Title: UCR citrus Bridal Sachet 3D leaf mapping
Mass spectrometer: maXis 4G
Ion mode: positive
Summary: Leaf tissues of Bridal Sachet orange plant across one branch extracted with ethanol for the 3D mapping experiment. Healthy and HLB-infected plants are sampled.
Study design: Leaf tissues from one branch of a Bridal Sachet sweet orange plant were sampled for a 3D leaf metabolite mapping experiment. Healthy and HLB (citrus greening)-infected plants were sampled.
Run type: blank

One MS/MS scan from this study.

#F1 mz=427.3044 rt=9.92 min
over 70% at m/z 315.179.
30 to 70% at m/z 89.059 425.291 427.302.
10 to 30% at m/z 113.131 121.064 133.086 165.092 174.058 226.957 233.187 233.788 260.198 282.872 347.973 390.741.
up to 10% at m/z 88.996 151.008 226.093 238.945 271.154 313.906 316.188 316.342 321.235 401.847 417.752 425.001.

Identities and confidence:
F1 (427.3044): Composition C24H43O6+; not identified further. Another ion of the same compound would help confirm this.
